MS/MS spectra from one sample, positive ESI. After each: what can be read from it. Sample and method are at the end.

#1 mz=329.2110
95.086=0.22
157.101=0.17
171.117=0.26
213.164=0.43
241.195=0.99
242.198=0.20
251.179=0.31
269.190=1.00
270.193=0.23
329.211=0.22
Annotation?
The ion is C21H29O3+. It comes off at 426 s.
Peak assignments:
- 329.211 = C21H29O3+ precursor
- 269.190 = C19H25O+ (loss of C2H4O2)
- 251.179 = C19H23+ (loss of C2H6O3)
- 241.195 = C18H25+ (loss of C3H4O3)
- 213.164 = C16H21+ (loss of C5H8O3)
- 171.117 = C13H15+ (loss of C8H14O3)
- 157.101 = C12H13+ (loss of C9H16O3)
- 95.086 = C7H11+

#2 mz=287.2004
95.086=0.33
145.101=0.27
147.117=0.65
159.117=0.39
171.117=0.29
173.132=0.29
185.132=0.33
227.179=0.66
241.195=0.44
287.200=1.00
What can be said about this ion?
The ion is C19H27O2+. It comes off at 427 s.
Peak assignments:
- 287.200 = C19H27O2+ precursor
- 241.195 = C18H25+ (loss of CH2O2)
- 227.179 = C17H23+ (loss of C2H4O2)
- 185.132 = C14H17+ (loss of C5H10O2)
- 173.132 = C13H17+ (loss of C6H10O2)
- 171.117 = C13H15+ (loss of C6H12O2)
- 159.117 = C12H15+ (loss of C7H12O2)
- 147.117 = C11H15+ (loss of C8H12O2)
- 145.101 = C11H13+ (loss of C8H14O2)
- 95.086 = C7H11+ (loss of C12H16O2)

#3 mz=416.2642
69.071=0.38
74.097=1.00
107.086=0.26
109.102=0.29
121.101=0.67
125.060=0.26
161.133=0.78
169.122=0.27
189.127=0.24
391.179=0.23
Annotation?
The ion is C21H38NO7+. It comes off at 429 s.
Peak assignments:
- 189.127 = C13H17O+
- 169.122 = C10H17O2+
- 161.133 = C12H17+
- 125.060 = C7H9O2+
- 109.102 = C8H13+
- 107.086 = C8H11+
- 69.071 = C5H9+

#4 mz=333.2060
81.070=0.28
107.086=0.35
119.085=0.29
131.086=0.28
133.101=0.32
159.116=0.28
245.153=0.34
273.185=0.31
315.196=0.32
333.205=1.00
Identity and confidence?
The ion is C20H29O4+. It comes off at 431 s.
Peak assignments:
- 333.205 = C20H29O4+ precursor
- 315.196 = C20H27O3+ (loss of H2O)
- 273.185 = C18H25O2+ (loss of C2H4O2)
- 159.116 = C12H15+ (loss of C8H14O4)
- 131.086 = C10H11+
- 119.085 = C9H11+
- 107.086 = C8H11+
- 81.070 = C6H9+

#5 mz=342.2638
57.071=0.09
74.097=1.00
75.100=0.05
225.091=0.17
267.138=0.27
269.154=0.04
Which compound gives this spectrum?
The ion is C19H36NO4+. This ion alone may not settle the call. It comes off at 431 s.
Peak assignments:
- 74.097 = C4H12N+
- 57.071 = C4H9+

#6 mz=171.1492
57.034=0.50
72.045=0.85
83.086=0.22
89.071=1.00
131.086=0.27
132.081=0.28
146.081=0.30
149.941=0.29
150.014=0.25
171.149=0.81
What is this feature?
Ion C9H19N2O+, likely [M+H]+ of C9H18N2O; structure open. It comes off at 431 s.
Peak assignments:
- 171.149 = C9H19N2O+ precursor
- 89.071 = C3H9N2O+ (loss of C6H10)
- 83.086 = C6H11+ (loss of C3H8N2O)
- 72.045 = C3H6NO+ (loss of C6H13N)
- 57.034 = C3H5O+ (loss of C6H14N2)

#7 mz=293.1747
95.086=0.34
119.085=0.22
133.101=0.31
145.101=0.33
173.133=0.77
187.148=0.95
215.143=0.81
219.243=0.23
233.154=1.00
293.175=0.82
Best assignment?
Ion C17H25O4+, likely [M+H]+ of C17H24O4; structure open. It comes off at 434 s.
Peak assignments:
- 293.175 = C17H25O4+ precursor
- 233.154 = C15H21O2+ (loss of C2H4O2)
- 215.143 = C15H19O+ (loss of C2H6O3)
- 187.148 = C14H19+ (loss of C3H6O4)
- 173.133 = C13H17+ (loss of C4H8O4)
- 145.101 = C11H13+ (loss of C6H12O4)
- 119.085 = C9H11+ (loss of C8H14O4)
- 95.086 = C7H11+ (loss of C10H14O4)
Possible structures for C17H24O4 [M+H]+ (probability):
- COC(=O)C1(C)CCCC2(C)C3=C(CCC12)COC(=O)C3 33%
- CC1CC2OC(=O)C3(C)CCCC(C)(C23)C12CCC(=O)O2 3%
- not listed 64%

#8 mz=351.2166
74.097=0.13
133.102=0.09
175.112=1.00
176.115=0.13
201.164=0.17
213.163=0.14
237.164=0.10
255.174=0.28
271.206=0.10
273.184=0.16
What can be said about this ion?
Ion C20H31O5+, likely [M+H]+ of C20H30O5; structure open. It comes off at 435 s.
Peak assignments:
- 271.206 = C19H27O+ (loss of CH4O4)
- 255.174 = C18H23O+ (loss of C2H8O4)
- 237.164 = C18H21+ (loss of C2H10O5)
- 213.163 = C16H21+ (loss of C4H10O5)
- 201.164 = C15H21+ (loss of C5H10O5)
- 175.112 = C12H15O+ (loss of C8H16O4)
Possible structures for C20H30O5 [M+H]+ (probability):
- CCC=CCC1=C(CCCCC(CCC(=O)O)OC(C)=O)CCC1=O 47%
- COC(=O)C1(C)CCCC2(C)C1CCC13OC1(C(C)C)OC(=O)CC23 8%
- COC(=O)C1(C)CCCC2(C)C3CCC(=O)CC3(CC(=O)O)CCC12 6%
- C=C1CCC2C(C)(CCC(C(C)(C)C=O)C2(C)C(=O)O)C1C(=O)OC 3%
- not listed 36%

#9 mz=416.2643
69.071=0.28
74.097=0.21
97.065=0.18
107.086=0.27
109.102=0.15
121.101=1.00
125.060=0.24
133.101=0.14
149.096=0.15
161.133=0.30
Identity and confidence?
The ion is C21H38NO7+. It comes off at 435 s.
Peak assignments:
- 161.133 = C12H17+
- 149.096 = C10H13O+
- 125.060 = C7H9O2+
- 109.102 = C8H13+
- 107.086 = C8H11+
- 97.065 = C6H9O+
- 69.071 = C5H9+

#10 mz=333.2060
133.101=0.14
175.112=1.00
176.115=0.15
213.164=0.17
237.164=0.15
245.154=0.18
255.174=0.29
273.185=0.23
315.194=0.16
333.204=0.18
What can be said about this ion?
Ion C20H29O4+, likely [M+H]+ of C20H28O4; structure open. It comes off at 437 s.
Peak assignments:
- 333.204 = C20H29O4+ precursor
- 273.185 = C18H25O2+ (loss of C2H4O2)
- 255.174 = C18H23O+ (loss of C2H6O3)
- 245.154 = C16H21O2+ (loss of C4H8O2)
- 237.164 = C18H21+ (loss of C2H8O4)
- 213.164 = C16H21+ (loss of C4H8O4)
- 175.112 = C12H15O+ (loss of C8H14O3)
Possible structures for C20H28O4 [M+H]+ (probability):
- COC(=O)C1(C)CCCC2(C)C3=CC(=O)OC(C(C)C)C3=CCC12 7%
- COC(=O)C1(C)CCCC2(C)C(=O)CCC3CC(=CC3=O)CCC21 3%
- not listed 90%

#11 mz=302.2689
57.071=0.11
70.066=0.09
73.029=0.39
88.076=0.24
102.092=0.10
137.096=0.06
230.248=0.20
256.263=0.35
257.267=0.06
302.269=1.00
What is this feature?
Ion C17H36NO3+, likely [M+H]+ of C17H35NO3; structure open. It comes off at 437 s.
Peak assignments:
- 302.269 = C17H36NO3+ precursor
- 256.263 = C16H34NO+ (loss of CH2O2)
- 230.248 = C14H32NO+ (loss of C3H4O2)
- 137.096 = C9H13O+ (loss of C8H23NO2)
- 102.092 = C5H12NO+
- 88.076 = C4H10NO+
- 73.029 = C3H5O2+
- 70.066 = C4H8N+
- 57.071 = C4H9+

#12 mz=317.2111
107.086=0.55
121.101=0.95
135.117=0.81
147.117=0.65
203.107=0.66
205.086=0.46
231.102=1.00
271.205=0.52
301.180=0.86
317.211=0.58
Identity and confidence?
The ion is C20H29O3+. It comes off at 438 s.
Peak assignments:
- 317.211 = C20H29O3+ precursor
- 301.180 = C19H25O3+ (loss of CH4)
- 271.205 = C19H27O+ (loss of CH2O2)
- 231.102 = C14H15O3+ (loss of C6H14)
- 205.086 = C12H13O3+ (loss of C8H16)
- 203.107 = C13H15O2+ (loss of C7H14O)
- 147.117 = C11H15+ (loss of C9H14O3)
- 135.117 = C10H15+ (loss of C10H14O3)
- 107.086 = C8H11+

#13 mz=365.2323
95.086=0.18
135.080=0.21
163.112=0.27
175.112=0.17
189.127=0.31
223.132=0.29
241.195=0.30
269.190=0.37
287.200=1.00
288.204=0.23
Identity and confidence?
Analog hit: 5-[5-(acetyloxymethyl)-1,2,4a-trimethyl-7-oxo-3,4,8,8a-tetrahydro-2H-naphthalen-1-yl]-3-methylpentanoic acid | CC(=O)OCC1=CC(=O)CC2C1(C)CCC(C)C2(C)CCC(C)CC(=O)O | [M+H]+ | delta -14.0157 | -CH2. That gives C21H32O5 ([M+H]+). The scaffold is a hypothesis. It comes off at 439 s.
Peak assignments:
- 287.200 = C19H27O2+ (loss of C2H6O3)
- 269.190 = C19H25O+ (loss of C2H8O4)
- 241.195 = C18H25+ (loss of C3H8O5)
- 189.127 = C13H17O+ (loss of C8H16O4)
- 175.112 = C12H15O+ (loss of C9H18O4)
- 163.112 = C11H15O+
- 135.080 = C9H11O+
- 95.086 = C7H11+

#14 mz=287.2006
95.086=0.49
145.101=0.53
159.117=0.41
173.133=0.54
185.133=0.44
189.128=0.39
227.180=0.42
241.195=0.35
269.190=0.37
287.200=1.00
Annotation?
The ion is C19H27O2+. It comes off at 441 s.
Peak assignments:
- 287.200 = C19H27O2+ precursor
- 269.190 = C19H25O+ (loss of H2O)
- 241.195 = C18H25+ (loss of CH2O2)
- 227.180 = C17H23+ (loss of C2H4O2)
- 189.128 = C13H17O+ (loss of C6H10O)
- 185.133 = C14H17+ (loss of C5H10O2)
- 173.133 = C13H17+ (loss of C6H10O2)
- 159.117 = C12H15+ (loss of C7H12O2)
- 145.101 = C11H13+ (loss of C8H14O2)
- 95.086 = C7H11+ (loss of C12H16O2)

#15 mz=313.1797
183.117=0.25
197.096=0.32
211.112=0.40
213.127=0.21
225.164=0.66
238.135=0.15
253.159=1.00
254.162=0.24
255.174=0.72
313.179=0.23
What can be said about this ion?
The ion is C20H25O3+. It comes off at 442 s.
Peak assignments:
- 313.179 = C20H25O3+ precursor
- 255.174 = C18H23O+ (loss of C2H2O2)
- 253.159 = C18H21O+ (loss of C2H4O2)
- 238.135 = C17H18O+•
- 225.164 = C17H21+ (loss of C3H4O3)
- 213.127 = C15H17O+ (loss of C5H8O2)
- 211.112 = C15H15O+ (loss of C5H10O2)
- 197.096 = C14H13O+ (loss of C6H12O2)
- 183.117 = C14H15+ (loss of C6H10O3)
Possible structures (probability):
- trenbolone acetate, CC(=O)OC1CCC2C3CCC4=CC(=O)CCC4=C3C=CC12C as [M+H]+ 22%
- CC#CCC1=C(C)C(O)(C=CC(C)=CC(=O)OC)C(C)(C)CC1=O as [M+H-H2O]+ 6%
- C=C1CC23C=CC4=C(C(=O)OC)C(=O)CCC4(C)C2CCC1C3 as [M+H]+ 4%
- C=CC1=CC2C(=O)OC13C(C(=O)OC)C(C)(C=C)CCC3C2(C)C as [M+H-H2O]+ 3%
- not listed 65%

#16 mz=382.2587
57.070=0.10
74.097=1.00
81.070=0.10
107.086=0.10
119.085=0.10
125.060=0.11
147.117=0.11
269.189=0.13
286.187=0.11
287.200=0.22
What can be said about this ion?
The ion is C21H36NO5+. It comes off at 443 s.
Peak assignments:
- 287.200 = C19H27O2+ (loss of C2H9NO3)
- 147.117 = C11H15+
- 125.060 = C7H9O2+
- 119.085 = C9H11+
- 107.086 = C8H11+
- 81.070 = C6H9+
- 57.070 = C4H9+

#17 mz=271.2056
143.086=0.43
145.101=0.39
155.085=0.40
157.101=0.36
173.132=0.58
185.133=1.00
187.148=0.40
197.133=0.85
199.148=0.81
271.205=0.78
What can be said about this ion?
The ion is C19H27O+. It comes off at 443 s.
Peak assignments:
- 271.205 = C19H27O+ precursor
- 199.148 = C15H19+ (loss of C4H8O)
- 197.133 = C15H17+ (loss of C4H10O)
- 187.148 = C14H19+ (loss of C5H8O)
- 185.133 = C14H17+ (loss of C5H10O)
- 173.132 = C13H17+ (loss of C6H10O)
- 157.101 = C12H13+ (loss of C7H14O)
- 155.085 = C12H11+ (loss of C7H16O)
- 145.101 = C11H13+ (loss of C8H14O)
- 143.086 = C11H11+ (loss of C8H16O)

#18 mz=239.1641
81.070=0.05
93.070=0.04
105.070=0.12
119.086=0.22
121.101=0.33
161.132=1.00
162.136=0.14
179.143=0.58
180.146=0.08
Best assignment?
Ion C14H23O3+, likely [M+H]+ of C14H22O3; structure open. It comes off at 443 s.
Peak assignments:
- 179.143 = C12H19O+ (loss of C2H4O2)
- 161.132 = C12H17+ (loss of C2H6O3)
- 119.086 = C9H11+ (loss of C5H12O3)
- 105.070 = C8H9+ (loss of C6H14O3)
- 93.070 = C7H9+ (loss of C7H14O3)
- 81.070 = C6H9+ (loss of C8H14O3)

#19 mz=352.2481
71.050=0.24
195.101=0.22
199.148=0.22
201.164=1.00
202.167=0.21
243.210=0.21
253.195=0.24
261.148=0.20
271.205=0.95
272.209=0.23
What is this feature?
Ion C20H34NO4+, likely [M+NH4]+ of C20H30O4; structure open. It comes off at 444 s.
Peak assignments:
- 271.205 = C19H27O+ (loss of CH7NO3)
- 253.195 = C19H25+ (loss of CH9NO4)
- 201.164 = C15H21+ (loss of C5H13NO4)
- 195.101 = C11H15O3+ (loss of C9H19NO)
- 71.050 = C4H7O+

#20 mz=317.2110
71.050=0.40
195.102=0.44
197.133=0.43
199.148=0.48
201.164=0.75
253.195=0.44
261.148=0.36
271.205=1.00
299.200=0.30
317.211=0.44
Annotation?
The ion is C20H29O3+. It comes off at 444 s.
Peak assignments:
- 317.211 = C20H29O3+ precursor
- 299.200 = C20H27O2+ (loss of H2O)
- 271.205 = C19H27O+ (loss of CH2O2)
- 261.148 = C16H21O3+ (loss of C4H8)
- 253.195 = C19H25+ (loss of CH2O2 + H2O)
- 201.164 = C15H21+ (loss of C5H8O3)
- 199.148 = C15H19+ (loss of C5H10O3)
- 197.133 = C15H17+ (loss of C5H12O3)
- 195.102 = C11H15O3+ (loss of C9H14)
- 71.050 = C4H7O+

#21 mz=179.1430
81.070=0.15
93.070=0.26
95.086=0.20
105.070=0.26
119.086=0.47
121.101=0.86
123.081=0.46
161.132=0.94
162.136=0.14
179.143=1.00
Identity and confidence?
The ion is C12H19O+. May be an in-source fragment of scan 18. It comes off at 445 s.
Peak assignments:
- 179.143 = C12H19O+ precursor
- 161.132 = C12H17+ (loss of H2O)
- 123.081 = C8H11O+ (loss of C4H8)
- 119.086 = C9H11+ (loss of C3H8O)
- 105.070 = C8H9+ (loss of C4H10O)
- 95.086 = C7H11+ (loss of C5H8O)
- 93.070 = C7H9+ (loss of C5H10O)
- 81.070 = C6H9+ (loss of C6H10O)

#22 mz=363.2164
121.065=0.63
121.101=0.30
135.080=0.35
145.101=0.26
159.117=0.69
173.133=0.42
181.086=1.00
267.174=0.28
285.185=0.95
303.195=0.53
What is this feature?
Ion C21H31O5+, likely [M+H]+ of C21H30O5; structure open. It comes off at 445 s.
Peak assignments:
- 303.195 = C19H27O3+ (loss of C2H4O2)
- 285.185 = C19H25O2+ (loss of C2H6O3)
- 267.174 = C19H23O+ (loss of C2H8O4)
- 181.086 = C10H13O3+ (loss of C11H18O2)
- 173.133 = C13H17+ (loss of C8H14O5)
- 159.117 = C12H15+
- 145.101 = C11H13+
- 135.080 = C9H11O+
- 121.065 = C8H9O+

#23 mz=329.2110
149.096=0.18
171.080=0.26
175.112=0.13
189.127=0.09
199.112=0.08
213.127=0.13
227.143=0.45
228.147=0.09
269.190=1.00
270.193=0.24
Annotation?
The ion is C21H29O3+. It comes off at 446 s.
Peak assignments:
- 269.190 = C19H25O+ (loss of C2H4O2)
- 227.143 = C16H19O+ (loss of C5H10O2)
- 213.127 = C15H17O+ (loss of C6H12O2)
- 199.112 = C14H15O+ (loss of C7H14O2)
- 189.127 = C13H17O+ (loss of C8H12O2)
- 175.112 = C12H15O+ (loss of C9H14O2)
- 171.080 = C12H11O+ (loss of C9H18O2)
- 149.096 = C10H13O+ (loss of C11H16O2)

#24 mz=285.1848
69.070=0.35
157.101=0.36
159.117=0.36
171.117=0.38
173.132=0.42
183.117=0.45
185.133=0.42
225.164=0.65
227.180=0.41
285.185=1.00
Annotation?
The ion is C19H25O2+. It comes off at 446 s.
Peak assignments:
- 285.185 = C19H25O2+ precursor
- 227.180 = C17H23+ (loss of C2H2O2)
- 225.164 = C17H21+ (loss of C2H4O2)
- 185.133 = C14H17+ (loss of C5H8O2)
- 183.117 = C14H15+ (loss of C5H10O2)
- 173.132 = C13H17+ (loss of C6H8O2)
- 171.117 = C13H15+ (loss of C6H10O2)
- 159.117 = C12H15+ (loss of C7H10O2)
- 157.101 = C12H13+ (loss of C7H12O2)
- 69.070 = C5H9+

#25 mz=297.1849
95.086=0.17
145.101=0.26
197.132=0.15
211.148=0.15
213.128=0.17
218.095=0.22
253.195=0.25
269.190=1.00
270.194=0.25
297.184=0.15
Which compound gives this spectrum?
The ion is C20H25O2+. It comes off at 447 s.
Peak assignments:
- 297.184 = C20H25O2+ precursor
- 269.190 = C19H25O+ (loss of CO)
- 253.195 = C19H25+ (loss of CO2)
- 213.128 = C15H17O+ (loss of C5H8O)
- 197.132 = C15H17+ (loss of C5H8O2)
- 145.101 = C11H13+ (loss of C9H12O2)
- 95.086 = C7H11+
Possible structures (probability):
- CC(C)c1ccc2c(c1)C(=O)CC1C(C)(C(=O)O)CCCC21C as [M+H-H2O]+ 4%
- Momilactone A, C=CC1(C)CCC2C(=CC3OC(=O)C4(C)C(=O)CCC2(C)C34)C1 as [M+H-H2O]+ 3%
- CC(C)c1ccc2c(c1)C(OO)CC1C(C)(C(=O)O)CCCC21C as [M+H-2H2O]+ 3%
- not listed 90%

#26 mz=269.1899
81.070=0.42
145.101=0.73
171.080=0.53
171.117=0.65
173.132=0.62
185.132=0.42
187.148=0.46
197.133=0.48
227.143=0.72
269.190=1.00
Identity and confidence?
The ion is C19H25O+. It comes off at 447 s.
Peak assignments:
- 269.190 = C19H25O+ precursor
- 227.143 = C16H19O+ (loss of C3H6)
- 197.133 = C15H17+ (loss of C4H8O)
- 187.148 = C14H19+ (loss of C5H6O)
- 185.132 = C14H17+ (loss of C5H8O)
- 173.132 = C13H17+ (loss of C6H8O)
- 171.117 = C13H15+ (loss of C6H10O)
- 171.080 = C12H11O+ (loss of C7H14)
- 145.101 = C11H13+ (loss of C8H12O)
- 81.070 = C6H9+ (loss of C13H16O)

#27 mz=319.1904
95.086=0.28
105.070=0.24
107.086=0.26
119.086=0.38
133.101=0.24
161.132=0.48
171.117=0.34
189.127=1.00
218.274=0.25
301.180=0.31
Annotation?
The ion is C19H27O4+. It comes off at 448 s.
Peak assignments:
- 301.180 = C19H25O3+ (loss of H2O)
- 189.127 = C13H17O+ (loss of C6H10O3)
- 171.117 = C13H15+ (loss of C6H12O4)
- 161.132 = C12H17+ (loss of C7H10O4)
- 119.086 = C9H11+
- 107.086 = C8H11+
- 105.070 = C8H9+
- 95.086 = C7H11+

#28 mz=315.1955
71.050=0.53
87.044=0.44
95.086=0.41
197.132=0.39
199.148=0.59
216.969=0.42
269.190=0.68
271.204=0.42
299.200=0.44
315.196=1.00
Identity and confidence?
The ion is C20H27O3+. It comes off at 450 s.
Peak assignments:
- 315.196 = C20H27O3+ precursor
- 269.190 = C19H25O+ (loss of CH2O2)
- 199.148 = C15H19+ (loss of C5H8O3)
- 197.132 = C15H17+ (loss of C5H10O3)
- 95.086 = C7H11+
- 87.044 = C4H7O2+
- 71.050 = C4H7O+
Possible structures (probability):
- CC(C)c1ccc2c(c1)C(=O)CC1C(C)(C(=O)O)CCCC21C as [M+H]+ 15%
- CC(C)c1ccc2c(c1)C(OO)CC1C(C)(C(=O)O)CCCC21C as [M+H-H2O]+ 8%
- CC(C)(O)c1ccc2c(c1)C(O)CC1C(C)(C(=O)O)CCCC21C as [M+H-H2O]+ 7%
- Momilactone A, C=CC1(C)CCC2C(=CC3OC(=O)C4(C)C(=O)CCC2(C)C34)C1 as [M+H]+ 5%
- not listed 65%

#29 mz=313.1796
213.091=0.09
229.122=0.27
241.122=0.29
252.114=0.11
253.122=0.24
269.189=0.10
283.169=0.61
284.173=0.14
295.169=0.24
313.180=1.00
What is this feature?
The ion is C20H25O3+. It comes off at 451 s.
Peak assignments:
- 313.180 = C20H25O3+ precursor
- 295.169 = C20H23O2+ (loss of H2O)
- 283.169 = C19H23O2+ (loss of CH2O)
- 253.122 = C17H17O2+ (loss of C3H8O)
- 252.114 = C17H16O2+•
- 241.122 = C16H17O2+ (loss of C4H8O)
- 229.122 = C15H17O2+ (loss of C5H8O)
- 213.091 = C14H13O2+ (loss of C6H12O)

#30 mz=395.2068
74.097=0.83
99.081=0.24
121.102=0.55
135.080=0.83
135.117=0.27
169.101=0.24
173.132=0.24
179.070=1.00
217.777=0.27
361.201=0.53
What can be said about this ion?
Ion C21H31O7+, likely [M+H]+ of C21H30O7; structure open. It comes off at 455 s.
Peak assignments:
- 179.070 = C10H11O3+
- 173.132 = C13H17+
- 169.101 = C13H13+
- 135.117 = C10H15+
- 135.080 = C9H11O+
- 99.081 = C6H11O+

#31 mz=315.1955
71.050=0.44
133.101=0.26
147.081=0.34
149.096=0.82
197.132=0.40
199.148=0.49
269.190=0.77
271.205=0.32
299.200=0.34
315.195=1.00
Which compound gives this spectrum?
The ion is C20H27O3+. It comes off at 456 s.
Peak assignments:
- 315.195 = C20H27O3+ precursor
- 269.190 = C19H25O+ (loss of CH2O2)
- 199.148 = C15H19+ (loss of C5H8O3)
- 197.132 = C15H17+ (loss of C5H10O3)
- 149.096 = C10H13O+ (loss of C10H14O2)
- 147.081 = C10H11O+ (loss of C10H16O2)
- 71.050 = C4H7O+
Possible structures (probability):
- CC(C)c1ccc2c(c1)C(=O)CC1C(C)(C(=O)O)CCCC21C as [M+H]+ 14%
- CC(C)(O)c1ccc2c(c1)C(O)CC1C(C)(C(=O)O)CCCC21C as [M+H-H2O]+ 6%
- not listed 80%

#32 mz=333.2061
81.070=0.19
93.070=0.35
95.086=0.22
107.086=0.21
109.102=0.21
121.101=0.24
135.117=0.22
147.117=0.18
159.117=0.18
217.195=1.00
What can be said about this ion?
Ion C20H29O4+, likely [M+H]+ of C20H28O4; structure open. It comes off at 457 s.
Peak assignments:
- 217.195 = C16H25+ (loss of C4H4O4)
- 159.117 = C12H15+ (loss of C8H14O4)
- 147.117 = C11H15+ (loss of C9H14O4)
- 135.117 = C10H15+ (loss of C10H14O4)
- 109.102 = C8H13+
- 107.086 = C8H11+
- 95.086 = C7H11+
- 93.070 = C7H9+
- 81.070 = C6H9+

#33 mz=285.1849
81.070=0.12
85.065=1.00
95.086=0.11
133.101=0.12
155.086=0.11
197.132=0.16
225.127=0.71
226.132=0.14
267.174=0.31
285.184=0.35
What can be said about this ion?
The ion is C19H25O2+. It comes off at 457 s.
Peak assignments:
- 285.184 = C19H25O2+ precursor
- 267.174 = C19H23O+ (loss of H2O)
- 225.127 = C16H17O+ (loss of C3H8O)
- 197.132 = C15H17+ (loss of C4H8O2)
- 155.086 = C12H11+ (loss of C7H14O2)
- 95.086 = C7H11+ (loss of C12H14O2)
- 85.065 = C5H9O+
- 81.070 = C6H9+

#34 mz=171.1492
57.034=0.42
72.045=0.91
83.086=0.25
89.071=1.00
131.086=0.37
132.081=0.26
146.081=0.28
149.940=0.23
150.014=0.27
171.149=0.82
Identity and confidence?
Ion C9H19N2O+, likely [M+H]+ of C9H18N2O; structure open. It comes off at 459 s.
Peak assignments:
- 171.149 = C9H19N2O+ precursor
- 89.071 = C3H9N2O+ (loss of C6H10)
- 83.086 = C6H11+ (loss of C3H8N2O)
- 72.045 = C3H6NO+ (loss of C6H13N)
- 57.034 = C3H5O+ (loss of C6H14N2)

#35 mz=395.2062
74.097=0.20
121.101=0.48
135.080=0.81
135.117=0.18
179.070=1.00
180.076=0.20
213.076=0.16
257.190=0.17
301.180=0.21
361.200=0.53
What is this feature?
Ion C21H31O7+, likely [M+H]+ of C21H30O7; structure open. It comes off at 461 s.
Peak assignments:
- 301.180 = C19H25O3+ (loss of C2H6O4)
- 257.190 = C18H25O+ (loss of C3H6O6)
- 213.076 = C10H13O5+ (loss of C11H18O2)
- 179.070 = C10H11O3+
- 135.117 = C10H15+
- 135.080 = C9H11O+

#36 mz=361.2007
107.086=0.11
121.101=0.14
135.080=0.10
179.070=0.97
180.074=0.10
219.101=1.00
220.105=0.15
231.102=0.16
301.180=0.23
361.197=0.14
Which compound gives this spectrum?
Ion C21H29O5+, likely [M+H]+ of C21H28O5; structure open. It comes off at 462 s.
Peak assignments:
- 301.180 = C19H25O3+ (loss of C2H4O2)
- 231.102 = C14H15O3+ (loss of C7H14O2)
- 219.101 = C13H15O3+ (loss of C8H14O2)
- 179.070 = C10H11O3+ (loss of C11H18O2)
- 135.080 = C9H11O+
- 107.086 = C8H11+

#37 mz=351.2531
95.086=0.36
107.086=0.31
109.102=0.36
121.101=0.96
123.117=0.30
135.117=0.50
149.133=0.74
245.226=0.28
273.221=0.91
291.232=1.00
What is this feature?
The ion is C21H35O4+. Likely class: Prenol lipids. It comes off at 465 s.
Peak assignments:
- 291.232 = C19H31O2+ (loss of C2H4O2)
- 273.221 = C19H29O+ (loss of C2H6O3)
- 245.226 = C18H29+ (loss of C3H6O4)
- 149.133 = C11H17+
- 135.117 = C10H15+
- 123.117 = C9H15+
- 109.102 = C8H13+
- 107.086 = C8H11+
- 95.086 = C7H11+

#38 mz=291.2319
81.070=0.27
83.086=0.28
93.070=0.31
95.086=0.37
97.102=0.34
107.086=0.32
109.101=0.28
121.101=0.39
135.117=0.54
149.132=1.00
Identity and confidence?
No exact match. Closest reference: FA 18:3;O ([M+H-H2O]+ 277.2162), shifted by +14.0157 (+CH2). That gives C19H31O2+. Most simply one more CH2 (methylated form or homolog), position undetermined. The formula is firmer than the structure. May be an in-source fragment of scan 37. It comes off at 465 s.
Peak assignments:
- 149.132 = C11H17+ (loss of C8H14O2)
- 135.117 = C10H15+ (loss of C9H16O2)
- 109.101 = C8H13+ (loss of C11H18O2)
- 107.086 = C8H11+ (loss of C11H20O2)
- 97.102 = C7H13+ (loss of C12H18O2)
- 95.086 = C7H11+ (loss of C12H20O2)
- 93.070 = C7H9+ (loss of C12H22O2)
- 83.086 = C6H11+
- 81.070 = C6H9+

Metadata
Source given for the study: environmental samples
Mass spectrometer: Q Exactive HF
Preparation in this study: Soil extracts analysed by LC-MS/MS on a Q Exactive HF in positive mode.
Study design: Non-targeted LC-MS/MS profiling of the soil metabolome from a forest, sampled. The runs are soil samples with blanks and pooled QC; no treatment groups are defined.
Material: forest soil
Method: positive mode LC-MS/MS, Q Exactive HF
Setting: forest
Title: Tuebingen Forest Soil Meta-Metabolome
